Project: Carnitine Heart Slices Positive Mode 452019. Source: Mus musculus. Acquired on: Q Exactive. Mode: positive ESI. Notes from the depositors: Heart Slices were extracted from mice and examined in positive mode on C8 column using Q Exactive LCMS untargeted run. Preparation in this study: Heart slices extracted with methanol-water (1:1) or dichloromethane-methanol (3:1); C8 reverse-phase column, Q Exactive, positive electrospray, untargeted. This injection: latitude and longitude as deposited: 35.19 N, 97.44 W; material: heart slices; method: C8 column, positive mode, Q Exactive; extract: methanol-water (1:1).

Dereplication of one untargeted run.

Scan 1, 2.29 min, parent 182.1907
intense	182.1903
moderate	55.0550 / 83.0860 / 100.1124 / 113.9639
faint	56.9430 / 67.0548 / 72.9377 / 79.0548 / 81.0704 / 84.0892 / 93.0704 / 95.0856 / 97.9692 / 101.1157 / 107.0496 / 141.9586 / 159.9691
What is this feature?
Main product ions: 100.1124 C6H14N+, 83.0860 C6H11+, 55.0550 C4H7+. The ion is C12H24N+. Estimated probability 1.00.

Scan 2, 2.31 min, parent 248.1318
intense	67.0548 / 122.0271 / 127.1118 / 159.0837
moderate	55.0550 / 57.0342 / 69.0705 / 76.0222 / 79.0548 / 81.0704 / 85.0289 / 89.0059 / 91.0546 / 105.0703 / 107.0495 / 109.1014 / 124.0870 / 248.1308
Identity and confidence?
Likely formula C11H21NO3S ([M+H]+, ion C11H22NO3S+). Likely class: Carboxylic acids and derivatives. Estimated probability 0.93.
Possible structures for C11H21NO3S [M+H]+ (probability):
  CCCCCC(=O)CCSCC(N)C(=O)O (in silico), p=0.16
  not listed, p=0.84

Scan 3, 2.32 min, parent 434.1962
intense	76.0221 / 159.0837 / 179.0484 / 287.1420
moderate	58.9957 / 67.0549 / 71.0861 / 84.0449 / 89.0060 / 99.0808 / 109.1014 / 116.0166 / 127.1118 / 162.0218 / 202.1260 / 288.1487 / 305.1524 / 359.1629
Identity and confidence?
Likely formula C18H31N3O7S ([M+H]+, ion C18H32N3O7S+). Likely class: Carboxylic acids and derivatives. Estimated probability 0.97.
Possible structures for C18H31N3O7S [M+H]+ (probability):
  CCCCCC(=O)CCSCC(NC(=O)CCC(N)C(=O)O)C(=O)NCC(=O)O (in silico), p=0.21
  not listed, p=0.79

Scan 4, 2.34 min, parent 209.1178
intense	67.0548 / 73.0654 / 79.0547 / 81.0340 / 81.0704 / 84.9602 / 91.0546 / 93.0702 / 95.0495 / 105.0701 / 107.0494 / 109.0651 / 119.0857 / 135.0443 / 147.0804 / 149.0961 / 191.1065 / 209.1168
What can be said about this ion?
The ion is C12H17O3+. Estimated probability 0.91.

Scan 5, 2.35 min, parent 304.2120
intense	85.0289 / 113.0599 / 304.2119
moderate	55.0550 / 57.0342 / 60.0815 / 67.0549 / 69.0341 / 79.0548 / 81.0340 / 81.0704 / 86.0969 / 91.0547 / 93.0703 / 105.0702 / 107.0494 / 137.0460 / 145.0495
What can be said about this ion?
Assigned ions: 113.0599 C6H9O2+, 85.0289 C4H5O2+, 79.0548 C6H7+. acylcarnitine; CAR 8:0;O; C15H29NO5; [M+H]+. The places of the oxygens and of any double bond are not determined.

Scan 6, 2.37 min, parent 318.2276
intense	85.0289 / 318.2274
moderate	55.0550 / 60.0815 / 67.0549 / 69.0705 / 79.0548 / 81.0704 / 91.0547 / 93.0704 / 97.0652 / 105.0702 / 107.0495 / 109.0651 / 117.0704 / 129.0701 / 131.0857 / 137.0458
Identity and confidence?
CAR 9:0;O, C16H31NO5, [M+H]+; acylcarnitine by its class-specific fragments. Only the carbons, unsaturation and extra oxygens of the chain are known.

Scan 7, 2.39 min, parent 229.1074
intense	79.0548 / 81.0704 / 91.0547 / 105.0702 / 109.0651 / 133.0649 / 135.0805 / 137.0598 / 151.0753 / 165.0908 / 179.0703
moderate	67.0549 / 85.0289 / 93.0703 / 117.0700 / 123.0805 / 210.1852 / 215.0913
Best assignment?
Fragments: 151.0753 C9H11O2+, 137.0598 C8H9O2+, 109.0651 C7H9O+, 105.0702 C8H9+. Likely formula C11H16O5 ([M+H]+, ion C11H17O5+). Estimated probability 0.91.

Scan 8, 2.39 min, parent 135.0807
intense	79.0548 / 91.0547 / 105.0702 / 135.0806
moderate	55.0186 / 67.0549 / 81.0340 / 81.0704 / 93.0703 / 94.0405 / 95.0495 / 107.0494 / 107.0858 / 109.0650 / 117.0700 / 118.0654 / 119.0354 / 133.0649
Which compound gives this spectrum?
The ion is C9H11O+. Estimated probability 0.99.

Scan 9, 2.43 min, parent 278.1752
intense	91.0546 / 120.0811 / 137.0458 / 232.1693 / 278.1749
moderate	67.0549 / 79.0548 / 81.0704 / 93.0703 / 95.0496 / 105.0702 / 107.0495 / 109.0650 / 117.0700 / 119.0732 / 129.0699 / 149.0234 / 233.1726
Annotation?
Peaks explained: 232.1693 C15H22NO+, 120.0811 C8H10N+, 91.0546 C7H7+. Likely formula C16H23NO3 ([M+H]+, ion C16H24NO3+). Estimated probability 0.92.

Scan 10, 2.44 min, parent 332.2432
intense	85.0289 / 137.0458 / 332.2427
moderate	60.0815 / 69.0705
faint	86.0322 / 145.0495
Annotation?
Fragments: 137.0458 C4H9O5+, 85.0289 C4H5O2+, 60.0815 C3H10N+. Lipid: CAR 10:0;O (C17H33NO5, [M+H]+).

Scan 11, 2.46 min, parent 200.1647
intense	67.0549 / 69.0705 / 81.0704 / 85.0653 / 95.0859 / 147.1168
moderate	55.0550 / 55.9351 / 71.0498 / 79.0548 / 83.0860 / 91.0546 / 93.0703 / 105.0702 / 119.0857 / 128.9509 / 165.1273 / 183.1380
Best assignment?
Fragment formulas: 147.1168 C11H15+, 95.0859 C7H11+, 85.0653 C5H9O+, 81.0704 C6H9+, 69.0705 C5H9+, 67.0549 C5H7+. The ion is C11H22NO2+. Estimated probability 0.96.

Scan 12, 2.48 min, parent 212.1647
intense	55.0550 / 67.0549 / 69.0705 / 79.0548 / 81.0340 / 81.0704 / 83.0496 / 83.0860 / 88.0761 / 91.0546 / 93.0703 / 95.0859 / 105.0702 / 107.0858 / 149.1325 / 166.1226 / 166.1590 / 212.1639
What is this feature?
The ion is C12H22NO2+. Estimated probability 0.92.

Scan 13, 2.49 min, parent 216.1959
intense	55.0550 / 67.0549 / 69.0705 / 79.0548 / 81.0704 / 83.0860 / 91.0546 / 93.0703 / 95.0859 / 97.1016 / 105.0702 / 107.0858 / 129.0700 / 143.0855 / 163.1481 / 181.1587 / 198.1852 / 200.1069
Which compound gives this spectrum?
The ion is C12H26NO2+. Estimated probability 1.00.

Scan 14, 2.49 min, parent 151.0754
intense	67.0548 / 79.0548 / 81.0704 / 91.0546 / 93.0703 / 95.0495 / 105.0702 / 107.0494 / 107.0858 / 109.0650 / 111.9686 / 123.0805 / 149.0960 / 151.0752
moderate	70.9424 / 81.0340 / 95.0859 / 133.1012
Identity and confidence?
Fragment formulas: 105.0702 C8H9+, 93.0703 C7H9+, 91.0546 C7H7+. The ion is C9H11O2+. Estimated probability 0.92.

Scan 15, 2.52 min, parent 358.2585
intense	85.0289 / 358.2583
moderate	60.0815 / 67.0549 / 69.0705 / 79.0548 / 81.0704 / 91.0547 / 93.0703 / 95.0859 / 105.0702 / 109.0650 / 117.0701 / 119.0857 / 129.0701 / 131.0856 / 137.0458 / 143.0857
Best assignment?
Fragments are those of a acylcarnitine. Mass fits CAR 12:1;O, C19H35NO5, as [M+H]+. The places of the oxygens and of any double bond are not determined.

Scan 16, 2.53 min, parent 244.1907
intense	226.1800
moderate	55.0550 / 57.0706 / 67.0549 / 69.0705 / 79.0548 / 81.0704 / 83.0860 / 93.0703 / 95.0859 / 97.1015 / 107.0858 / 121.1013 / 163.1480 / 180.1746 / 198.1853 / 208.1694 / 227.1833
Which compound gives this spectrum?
Likely formula C13H25NO3 ([M+H]+, ion C13H26NO3+). Likely class: Fatty Acyls. Estimated probability 0.96.
Possible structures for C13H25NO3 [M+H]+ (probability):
  13-amino-13-oxotridecanoic acid, NC(=O)CCCCCCCCCCCC(=O)O (in silico), p=0.21
  not listed, p=0.79

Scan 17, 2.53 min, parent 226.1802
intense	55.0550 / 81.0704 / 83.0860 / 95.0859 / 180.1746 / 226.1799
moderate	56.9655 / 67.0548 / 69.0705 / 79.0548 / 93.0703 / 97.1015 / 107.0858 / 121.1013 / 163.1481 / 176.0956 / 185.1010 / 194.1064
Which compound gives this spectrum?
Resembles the [M+H-H2O]+ spectrum of FA 13:1;O2 (m/z 227.1642); the precursor differs by +HN -O. That gives C13H24NO2+. The scaffold is a hypothesis. Possibly an in-source product of 16.

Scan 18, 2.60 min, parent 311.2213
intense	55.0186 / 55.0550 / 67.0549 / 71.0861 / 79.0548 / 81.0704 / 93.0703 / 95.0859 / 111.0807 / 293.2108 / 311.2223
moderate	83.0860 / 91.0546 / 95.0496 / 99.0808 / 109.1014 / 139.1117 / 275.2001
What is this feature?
The ion is C18H31O4+. Estimated probability 1.00.

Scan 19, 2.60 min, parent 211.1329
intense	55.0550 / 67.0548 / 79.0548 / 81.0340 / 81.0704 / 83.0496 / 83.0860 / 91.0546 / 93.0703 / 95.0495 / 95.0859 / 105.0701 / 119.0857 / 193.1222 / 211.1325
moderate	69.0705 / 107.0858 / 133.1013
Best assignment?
The ion is C12H19O3+. Estimated probability 1.00.
Possible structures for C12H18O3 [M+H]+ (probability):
  2-furan-octanoic acid, O=C(O)CCCCCCCc1ccco1, p=0.26
  not listed, p=0.74

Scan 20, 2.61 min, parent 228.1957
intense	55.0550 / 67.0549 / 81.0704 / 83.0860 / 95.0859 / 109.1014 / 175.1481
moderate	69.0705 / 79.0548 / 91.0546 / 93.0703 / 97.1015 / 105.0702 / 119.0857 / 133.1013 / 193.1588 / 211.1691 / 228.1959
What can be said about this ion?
Fragments: 175.1481 C13H19+, 109.1014 C8H13+, 95.0859 C7H11+, 81.0704 C6H9+, 67.0549 C5H7+, 55.0550 C4H7+. The ion is C13H26NO2+. Estimated probability 1.00.
